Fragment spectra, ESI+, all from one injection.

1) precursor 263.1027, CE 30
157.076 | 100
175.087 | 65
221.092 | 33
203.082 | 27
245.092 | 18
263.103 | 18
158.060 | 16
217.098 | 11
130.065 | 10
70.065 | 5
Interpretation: C13H15N2O4+; most likely C13H14N2O4 as [M+H]+. No structure assigned. Class: Indoles and derivatives. (p = 0.99). Eluted at 171 s.
Assigned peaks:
  m/z 70.065 C4H8N+
  m/z 130.065 C9H8N+
  m/z 157.076 C10H9N2+
  m/z 158.060 C10H8NO+
  m/z 175.087 C10H11N2O+
  m/z 203.082 C11H11N2O2+
  m/z 217.098 C12H13N2O2+
  m/z 221.092 C11H13N2O3+
  m/z 245.092 C13H13N2O3+
  m/z 263.103 C13H15N2O4+ precursor
Possible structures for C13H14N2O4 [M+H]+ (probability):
  0.40 CC(=O)N1C(C(=O)O)CC2(O)c3ccccc3NC12
  0.16 2-acetamido-3-(2-oxo-1,3-dihydroindol-3-yl)propanoic acid, CC(=O)NC(CC1C(=O)Nc2ccccc21)C(=O)O
  0.44 other

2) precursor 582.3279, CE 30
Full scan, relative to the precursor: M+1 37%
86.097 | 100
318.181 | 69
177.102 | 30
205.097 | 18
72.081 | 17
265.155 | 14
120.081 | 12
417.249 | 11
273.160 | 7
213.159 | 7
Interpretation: C31H44N5O6+; most likely C31H43N5O6 as [M+H]+. No structure assigned. (p = 1.00). Eluted at 175 s.
Assigned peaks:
  m/z 72.081 C4H10N+
  m/z 86.097 C5H12N+
  m/z 120.081 C8H10N+
  m/z 177.102 C10H13N2O+
  m/z 205.097 C11H13N2O2+
  m/z 213.159 C11H21N2O2+
  m/z 265.155 C14H21N2O3+
  m/z 273.160 C16H21N2O2+
  m/z 318.181 C17H24N3O3+
  m/z 417.249 C22H33N4O4+
Possible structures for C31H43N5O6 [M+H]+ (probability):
  0.20 CCC(C)C(NC(=O)C(Cc1ccccc1)NC(=O)CN)C(=O)NC(C(=O)NC(Cc1ccccc1)C(=O)O)C(C)C (in silico)
  0.80 other

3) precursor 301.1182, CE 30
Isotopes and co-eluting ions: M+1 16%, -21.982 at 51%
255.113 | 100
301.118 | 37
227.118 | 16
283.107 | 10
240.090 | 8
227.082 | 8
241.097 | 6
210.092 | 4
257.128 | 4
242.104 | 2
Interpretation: C16H17N2O4+; most likely C16H16N2O4 as [M+H]+. No structure assigned. (p = 0.84). Eluted at 167 s.
Assigned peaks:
  m/z 210.092 C14H12NO+
  m/z 227.082 C13H11N2O2+
  m/z 227.118 C14H15N2O+
  m/z 241.097 C14H13N2O2+
  m/z 255.113 C15H15N2O2+
  m/z 257.128 C15H17N2O2+
  m/z 283.107 C16H15N2O3+
  m/z 301.118 C16H17N2O4+ precursor
Possible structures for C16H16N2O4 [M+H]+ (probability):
  0.05 C=CC1=C(C)C(=CC2=C(C)C(=CCC(=O)O)C(=O)N2)NC1=O (in silico)
  0.05 C=CC1=C(C)C(=O)NC1=CC1=C(C)C(=CCC(=O)O)C(=O)N1 (in silico)
  0.90 other

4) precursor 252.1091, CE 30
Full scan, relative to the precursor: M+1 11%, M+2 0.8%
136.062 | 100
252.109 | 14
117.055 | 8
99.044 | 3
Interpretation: Deoxyadenosine, C10H13N5O3, [M+H]+, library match (level 2). SMILES Nc1ncnc2c1ncn2C1CC(O)C(CO)O1. Eluted at 168 s.
Assigned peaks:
  m/z 99.044 C5H7O2+
  m/z 117.055 C5H9O3+ (*C1CC(O)C(CO)O1)
  m/z 136.062 C5H6N5+ protonated adenine
  m/z 252.109 C10H14N5O3+ precursor

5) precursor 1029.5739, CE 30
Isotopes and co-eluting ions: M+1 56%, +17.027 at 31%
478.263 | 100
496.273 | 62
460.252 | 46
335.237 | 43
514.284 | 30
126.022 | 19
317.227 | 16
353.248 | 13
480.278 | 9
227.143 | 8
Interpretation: Not annotated. Eluted at 173 s.

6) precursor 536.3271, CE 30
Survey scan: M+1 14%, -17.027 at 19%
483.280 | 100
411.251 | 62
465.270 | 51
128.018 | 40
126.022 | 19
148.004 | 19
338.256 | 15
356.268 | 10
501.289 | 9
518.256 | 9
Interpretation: No confident match or formula. Eluted at 171 s.

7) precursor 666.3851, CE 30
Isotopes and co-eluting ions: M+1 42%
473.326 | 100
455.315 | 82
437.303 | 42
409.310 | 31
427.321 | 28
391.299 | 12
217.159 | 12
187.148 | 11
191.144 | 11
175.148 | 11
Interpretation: C35H56NO11+; most likely C35H52O11 as [M+NH4]+. No structure assigned. (p = 0.93). Eluted at 167 s.
Assigned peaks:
  m/z 175.148 C13H19+
  m/z 187.148 C14H19+
  m/z 191.144 C13H19O+
  m/z 217.159 C15H21O+
  m/z 409.310 C28H41O2+
  m/z 427.321 C28H43O3+
  m/z 455.315 C29H43O4+
  m/z 473.326 C29H45O5+

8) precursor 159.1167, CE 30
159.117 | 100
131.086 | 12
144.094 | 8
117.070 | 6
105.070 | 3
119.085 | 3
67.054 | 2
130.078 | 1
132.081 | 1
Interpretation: The ion is C12H15+. May be an in-source fragment. (p = 1.00). Eluted at 180 s.
Assigned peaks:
  m/z 67.054 C5H7+
  m/z 105.070 C8H9+
  m/z 117.070 C9H9+
  m/z 119.085 C9H11+
  m/z 131.086 C10H11+
  m/z 144.094 C11H12+•
  m/z 159.117 C12H15+ precursor

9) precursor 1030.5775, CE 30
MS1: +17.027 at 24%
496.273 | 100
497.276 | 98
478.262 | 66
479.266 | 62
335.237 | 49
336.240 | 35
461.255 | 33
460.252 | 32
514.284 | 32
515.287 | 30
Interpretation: No confident match or formula. Eluted at 178 s.

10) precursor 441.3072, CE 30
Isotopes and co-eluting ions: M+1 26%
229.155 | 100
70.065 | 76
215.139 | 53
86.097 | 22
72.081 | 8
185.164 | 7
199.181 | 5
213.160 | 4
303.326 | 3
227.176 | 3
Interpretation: C22H41N4O5+; most likely C22H40N4O5 as [M+H]+. No structure assigned. (p = 0.97). Eluted at 181 s.
Assigned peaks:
  m/z 70.065 C4H8N+
  m/z 72.081 C4H10N+
  m/z 86.097 C5H12N+
  m/z 185.164 C10H21N2O+
  m/z 199.181 C11H23N2O+
  m/z 215.139 C10H19N2O3+
  m/z 229.155 C11H21N2O3+
Possible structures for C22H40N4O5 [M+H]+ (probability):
  0.04 CCC(C)C(NC(=O)C(N)CC(C)C)C(=O)N1CCCC1C(=O)NC(C(=O)O)C(C)C (in silico)
  0.03 CC(C)CC(N)C(=O)NC(CC(C)C)C(=O)N1CCCC1C(=O)NC(C(=O)O)C(C)C (in silico)
  0.03 CCC(C)C(N)C(=O)NC(C(=O)N1CCCC1C(=O)NC(C(=O)O)C(C)C)C(C)CC (in silico)
  0.90 other

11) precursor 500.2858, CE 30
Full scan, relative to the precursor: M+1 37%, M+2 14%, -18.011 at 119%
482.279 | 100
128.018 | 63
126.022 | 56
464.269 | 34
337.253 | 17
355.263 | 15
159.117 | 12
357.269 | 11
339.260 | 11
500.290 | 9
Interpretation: Unassigned. Eluted at 179 s.

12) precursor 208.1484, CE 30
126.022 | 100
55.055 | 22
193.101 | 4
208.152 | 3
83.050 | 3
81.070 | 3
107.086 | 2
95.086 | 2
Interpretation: Unassigned. Eluted at 180 s.

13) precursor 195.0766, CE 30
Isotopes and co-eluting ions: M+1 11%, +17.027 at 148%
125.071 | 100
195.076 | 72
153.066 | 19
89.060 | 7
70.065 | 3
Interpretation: The ion is C9H11N2O3+. (p = 1.00). Eluted at 169 s.
Assigned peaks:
  m/z 125.071 C6H9N2O+
  m/z 153.066 C7H9N2O2+
  m/z 195.076 C9H11N2O3+ precursor

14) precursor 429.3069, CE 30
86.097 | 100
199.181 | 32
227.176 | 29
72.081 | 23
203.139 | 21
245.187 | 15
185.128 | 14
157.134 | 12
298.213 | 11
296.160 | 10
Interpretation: C21H41N4O5+; most likely C21H40N4O5 as [M+H]+. No structure assigned. (p = 0.95). Eluted at 178 s.
Assigned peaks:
  m/z 72.081 C4H10N+
  m/z 86.097 C5H12N+
  m/z 157.134 C8H17N2O+
  m/z 185.128 C9H17N2O2+
  m/z 199.181 C11H23N2O+
  m/z 203.139 C9H19N2O3+
  m/z 227.176 C12H23N2O2+
  m/z 245.187 C12H25N2O3+
  m/z 298.213 C15H28N3O3+

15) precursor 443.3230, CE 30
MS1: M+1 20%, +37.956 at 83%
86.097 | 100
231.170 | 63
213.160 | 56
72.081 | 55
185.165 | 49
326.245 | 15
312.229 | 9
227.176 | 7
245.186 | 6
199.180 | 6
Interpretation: C22H43N4O5+; most likely C22H42N4O5 as [M+H]+. No structure assigned. Class: Polypeptides. (p = 0.98). Eluted at 165 s.
Assigned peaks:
  m/z 72.081 C4H10N+
  m/z 86.097 C5H12N+
  m/z 185.165 C10H21N2O+
  m/z 199.180 C11H23N2O+
  m/z 213.160 C11H21N2O2+
  m/z 227.176 C12H23N2O2+
  m/z 231.170 C11H23N2O3+
  m/z 245.186 C12H25N2O3+
  m/z 312.229 C16H30N3O3+
  m/z 326.245 C17H32N3O3+
Possible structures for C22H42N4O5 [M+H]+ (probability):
  0.11 CC(C)CC(NC(=O)C(NC(=O)C(CC(C)C)NC(=O)C(N)C(C)C)C(C)C)C(=O)O
  0.89 other

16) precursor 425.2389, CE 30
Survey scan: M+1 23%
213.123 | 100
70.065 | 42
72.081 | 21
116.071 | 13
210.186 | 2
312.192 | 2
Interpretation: The ion is C20H33N4O6+. Class: Polypeptides. (p = 0.99). Eluted at 176 s.
Assigned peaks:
  m/z 70.065 C4H8N+
  m/z 72.081 C4H10N+
  m/z 116.071 C5H10NO2+
  m/z 213.123 C10H17N2O3+

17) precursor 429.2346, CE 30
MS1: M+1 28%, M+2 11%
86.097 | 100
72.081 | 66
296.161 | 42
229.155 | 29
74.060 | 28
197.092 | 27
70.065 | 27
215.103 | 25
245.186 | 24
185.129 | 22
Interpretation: C19H33N4O7+; most likely C19H32N4O7 as [M+H]+. No structure assigned. (p = 0.96). Eluted at 172 s.
Assigned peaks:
  m/z 70.065 C4H8N+
  m/z 72.081 C4H10N+
  m/z 74.060 C3H8NO+
  m/z 86.097 C5H12N+
  m/z 185.129 C9H17N2O2+
  m/z 197.092 C9H13N2O3+
  m/z 215.103 C9H15N2O4+
  m/z 229.155 C11H21N2O3+
  m/z 245.186 C12H25N2O3+
  m/z 296.161 C14H22N3O4+
Possible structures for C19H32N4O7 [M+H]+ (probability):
  0.12 CC(=O)NC(C)C(=O)NC(C(=O)NC(C(=O)N1CCCC1C(=O)O)C(C)C)C(C)O (in silico)
  0.88 other

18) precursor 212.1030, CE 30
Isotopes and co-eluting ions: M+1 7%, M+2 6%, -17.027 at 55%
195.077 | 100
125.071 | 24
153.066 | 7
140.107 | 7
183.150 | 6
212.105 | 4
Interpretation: C9H14N3O3+; most likely C9H13N3O3 as [M+H]+. No structure assigned. Class: Carboxylic acids and derivatives. (p = 0.93). Eluted at 166 s.
Assigned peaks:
  m/z 125.071 C6H9N2O+
  m/z 140.107 C8H14NO+
  m/z 153.066 C7H9N2O2+
  m/z 195.077 C9H11N2O3+
  m/z 212.105 C9H14N3O3+ precursor
Possible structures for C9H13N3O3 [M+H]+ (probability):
  0.21 NC(=O)CC1NC(=O)C2CCCN2C1=O (in silico)
  0.79 other

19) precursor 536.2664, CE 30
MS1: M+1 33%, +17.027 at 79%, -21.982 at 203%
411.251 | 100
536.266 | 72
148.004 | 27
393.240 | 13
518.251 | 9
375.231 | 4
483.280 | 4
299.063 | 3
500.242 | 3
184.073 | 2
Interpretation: [M+Na]+ of C26H43NO7S; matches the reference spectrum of CC(CCC(=O)NCCS(=O)(=O)O)C1CCC2C3C(O)CC4CC(=O)CCC4(C)C3CC(O)C12C. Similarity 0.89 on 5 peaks. Eluted at 165 s.
Assigned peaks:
  m/z 411.251 C24H36NaO4+
  m/z 536.266 C26H43NNaO7S+ precursor

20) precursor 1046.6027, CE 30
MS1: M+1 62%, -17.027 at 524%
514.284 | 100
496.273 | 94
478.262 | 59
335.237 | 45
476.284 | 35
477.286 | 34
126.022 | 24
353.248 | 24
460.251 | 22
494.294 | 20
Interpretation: No annotation. Eluted at 184 s.

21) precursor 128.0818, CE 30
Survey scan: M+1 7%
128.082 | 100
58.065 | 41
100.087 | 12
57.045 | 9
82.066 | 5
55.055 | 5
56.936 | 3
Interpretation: C5H10N3O+; most likely C5H9N3O as [M+H]+. No structure assigned. (p = 0.96). Eluted at 167 s.
Assigned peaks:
  m/z 55.055 C4H7+
  m/z 57.045 C2H5N2+
  m/z 58.065 C3H8N+
  m/z 100.087 C4H10N3+
  m/z 128.082 C5H10N3O+ precursor
Possible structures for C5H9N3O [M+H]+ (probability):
  0.44 2-imino-1,5-dimethylimidazolidin-4-one, CC1C(=O)NC(=N)N1C
  0.15 2-imino-1,3-dimethylimidazolidin-4-one, CN1CC(=O)N(C)C1=N
  0.41 other

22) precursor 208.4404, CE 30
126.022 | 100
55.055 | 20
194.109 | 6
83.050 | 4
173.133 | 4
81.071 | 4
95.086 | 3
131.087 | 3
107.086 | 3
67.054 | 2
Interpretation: No annotation. Eluted at 183 s.

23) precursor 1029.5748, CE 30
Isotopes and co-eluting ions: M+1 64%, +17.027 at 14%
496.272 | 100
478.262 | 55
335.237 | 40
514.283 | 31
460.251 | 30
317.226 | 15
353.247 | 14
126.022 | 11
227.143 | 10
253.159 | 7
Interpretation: Unassigned. Eluted at 183 s.

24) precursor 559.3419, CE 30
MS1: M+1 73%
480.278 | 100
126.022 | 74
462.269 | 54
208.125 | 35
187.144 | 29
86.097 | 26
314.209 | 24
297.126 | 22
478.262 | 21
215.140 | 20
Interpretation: Unassigned. Eluted at 174 s.

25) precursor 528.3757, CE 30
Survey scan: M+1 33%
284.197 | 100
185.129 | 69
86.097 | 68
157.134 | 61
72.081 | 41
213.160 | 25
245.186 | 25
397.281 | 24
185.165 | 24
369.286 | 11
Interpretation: C26H50N5O6+; most likely C26H49N5O6 as [M+H]+. No structure assigned. Class: Carboxylic acids and derivatives. (p = 1.00). Eluted at 177 s.
Assigned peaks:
  m/z 72.081 C4H10N+
  m/z 86.097 C5H12N+
  m/z 157.134 C8H17N2O+
  m/z 185.129 C9H17N2O2+
  m/z 185.165 C10H21N2O+
  m/z 213.160 C11H21N2O2+
  m/z 245.186 C12H25N2O3+
  m/z 284.197 C14H26N3O3+
  m/z 369.286 C19H37N4O3+
  m/z 397.281 C20H37N4O4+

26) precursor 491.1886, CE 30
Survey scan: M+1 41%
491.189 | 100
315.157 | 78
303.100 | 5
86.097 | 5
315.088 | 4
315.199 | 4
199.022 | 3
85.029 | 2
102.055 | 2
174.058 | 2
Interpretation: C23H32NaO10+; most likely C23H32O10 as [M+Na]+. No structure assigned. Another ion of the same compound would help confirm this. (p = 0.91). Eluted at 166 s.
Assigned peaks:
  m/z 199.022 C6H8NaO6+
  m/z 315.157 C17H24NaO4+
  m/z 491.189 C23H32NaO10+ precursor

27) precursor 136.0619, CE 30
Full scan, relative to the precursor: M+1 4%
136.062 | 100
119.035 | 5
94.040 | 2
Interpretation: The ion is C5H6N5+. (p = 1.00). Eluted at 173 s.
Assigned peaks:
  m/z 94.040 C4H4N3+
  m/z 119.035 C5H3N4+
  m/z 136.062 C5H6N5+ precursor

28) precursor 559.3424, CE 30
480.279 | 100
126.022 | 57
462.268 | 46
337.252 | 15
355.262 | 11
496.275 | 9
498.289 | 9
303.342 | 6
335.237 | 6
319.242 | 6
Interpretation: Unassigned. Eluted at 184 s.

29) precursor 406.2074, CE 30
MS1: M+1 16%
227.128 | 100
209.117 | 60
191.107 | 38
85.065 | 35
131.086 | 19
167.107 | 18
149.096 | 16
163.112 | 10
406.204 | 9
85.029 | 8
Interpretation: Neutral formula C18H28O9 ([M+NH4]+); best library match 12:4+3O fatty acyl hexoside, SMILES O=C(O)CC1CCC(=O)C1CC=CCCOC1OC(CO)C(O)C(O)C1O. No standard was run, so an isomer is possible. Compound class: Fatty Acyls. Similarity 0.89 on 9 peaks. Eluted at 174 s.
Assigned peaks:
  m/z 85.029 C4H5O2+
  m/z 85.065 C5H9O+
  m/z 131.086 C10H11+
  m/z 149.096 C10H13O+
  m/z 163.112 C11H15O+
  m/z 167.107 C10H15O2+
  m/z 191.107 C12H15O2+
  m/z 209.117 C12H17O3+
  m/z 227.128 C12H19O4+
  m/z 406.204 C18H32NO9+ precursor

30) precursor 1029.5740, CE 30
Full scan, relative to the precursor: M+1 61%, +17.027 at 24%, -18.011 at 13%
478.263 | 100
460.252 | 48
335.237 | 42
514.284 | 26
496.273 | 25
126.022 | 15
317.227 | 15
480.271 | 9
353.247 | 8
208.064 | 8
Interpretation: Unknown. Eluted at 167 s.

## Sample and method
Mass spectrometer: Thermo Q Exactive HF hybrid Orbitrap
Run type: pooled QC
Sample metadata: material: Feces; chromatography: HILIC; XBridge BEH Amide (100 x 2.1mm,2.5um)
Project: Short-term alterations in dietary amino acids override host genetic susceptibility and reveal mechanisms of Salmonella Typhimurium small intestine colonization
